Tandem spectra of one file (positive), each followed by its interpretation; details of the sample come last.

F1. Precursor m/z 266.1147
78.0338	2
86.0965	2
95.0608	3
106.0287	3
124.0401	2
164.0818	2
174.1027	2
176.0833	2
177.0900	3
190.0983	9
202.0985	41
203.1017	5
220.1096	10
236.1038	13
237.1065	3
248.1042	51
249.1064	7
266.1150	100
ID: Ion C12H16N3O4+, likely [M+H]+ of C12H15N3O4; structure open. Observed at 92 s.
Peak assignments: 266.1150 precursor; 248.1042 C12H14N3O3+; 236.1038 C11H14N3O3+; 220.1096 C11H14N3O2+; 202.0985 C11H12N3O+; 190.0983 C10H12N3O+; 174.1027 C10H12N3+; 164.0818 C8H10N3O+; 124.0401 C6H6NO2+; 106.0287 C6H4NO+; 95.0608 C5H7N2+

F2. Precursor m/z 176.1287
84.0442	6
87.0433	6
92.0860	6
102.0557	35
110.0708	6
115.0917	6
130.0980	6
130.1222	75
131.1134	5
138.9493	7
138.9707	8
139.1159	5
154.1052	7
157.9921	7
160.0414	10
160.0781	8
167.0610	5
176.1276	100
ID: Ion C8H18NO3+, likely [M+H]+ of C8H17NO3; structure open. Observed at 93 s.
Peak assignments: 176.1276 precursor; 130.1222 C7H16NO+; 102.0557 C4H8NO2+; 87.0433 C4H7O2+; 84.0442 C4H6NO+

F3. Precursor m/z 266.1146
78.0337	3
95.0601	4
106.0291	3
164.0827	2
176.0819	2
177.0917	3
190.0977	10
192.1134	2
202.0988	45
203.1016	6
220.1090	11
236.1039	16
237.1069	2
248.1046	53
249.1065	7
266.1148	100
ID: Ion C12H16N3O4+, likely [M+H]+ of C12H15N3O4; structure open. Observed at 91 s.
Peak assignments: 266.1148 precursor; 248.1046 C12H14N3O3+; 236.1039 C11H14N3O3+; 220.1090 C11H14N3O2+; 202.0988 C11H12N3O+; 192.1134 C10H14N3O+; 190.0977 C10H12N3O+; 177.0917 C11H13O2+; 176.0819 C9H10N3O+; 164.0827 C8H10N3O+; 106.0291 C6H4NO+; 95.0601 C5H7N2+; 78.0337 C5H4N+

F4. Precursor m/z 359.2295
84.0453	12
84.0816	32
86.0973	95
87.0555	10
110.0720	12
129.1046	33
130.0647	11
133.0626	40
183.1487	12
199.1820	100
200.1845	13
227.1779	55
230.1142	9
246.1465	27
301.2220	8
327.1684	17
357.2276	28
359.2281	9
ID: Ion C16H31N4O5+, likely [M+H]+ of C16H30N4O5; structure open. Observed at 93 s.
Peak assignments: 359.2281 precursor; 230.1142 C9H16N3O4+; 199.1820 C11H23N2O+; 183.1487 C10H19N2O+; 130.0647 C9H8N+; 110.0720 C5H8N3+; 87.0555 C3H7N2O+; 86.0973 C5H12N+; 84.0816 C5H10N+; 84.0453 C4H6NO+
Structure candidates for C16H30N4O5 [M+H]+, most likely first: 0.05 Ile-Leu-Asn, CCC(C)C(N)C(=O)NC(CC(C)C)C(=O)NC(CC(N)=O)C(=O)O; 0.04 Leu-Ile-Asn, CCC(C)C(NC(=O)C(N)CC(C)C)C(=O)NC(CC(N)=O)C(=O)O; 0.04 Leu-Leu-Asn, CC(C)CC(N)C(=O)NC(CC(C)C)C(=O)NC(CC(N)=O)C(=O)O; 0.03 Ile-Ile-Asn, CCC(C)C(N)C(=O)NC(C(=O)NC(CC(N)=O)C(=O)O)C(C)CC; 0.84 other

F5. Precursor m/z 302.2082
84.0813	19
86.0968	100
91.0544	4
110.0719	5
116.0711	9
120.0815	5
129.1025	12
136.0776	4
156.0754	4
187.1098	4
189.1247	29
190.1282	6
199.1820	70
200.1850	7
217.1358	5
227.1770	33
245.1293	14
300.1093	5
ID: Ion C14H28N3O4+, likely [M+H]+ of C14H27N3O4; structure open. Observed at 96 s.
Peak assignments: 227.1770 C12H23N2O2+; 199.1820 C11H23N2O+; 189.1247 C8H17N2O3+; 129.1025 C6H13N2O+; 120.0815 C8H10N+; 116.0711 C5H10NO2+; 110.0719 C5H8N3+; 86.0968 C5H12N+; 84.0813 C5H10N+

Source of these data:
Organism: Eggerthella lenta
MS platform: maXis
Study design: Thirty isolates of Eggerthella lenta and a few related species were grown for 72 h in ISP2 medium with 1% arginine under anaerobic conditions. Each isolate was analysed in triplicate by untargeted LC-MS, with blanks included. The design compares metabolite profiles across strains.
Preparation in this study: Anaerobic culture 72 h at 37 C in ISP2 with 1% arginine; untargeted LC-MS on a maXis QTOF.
Run details: time: 72 h; setting: anaerobic, 37 C; medium: ISP2 with 1% arginine; strain: 326I6NA; method: maXis
Project: UCSF E lenta cultures of 30 isolates
Tags: culture
MassIVE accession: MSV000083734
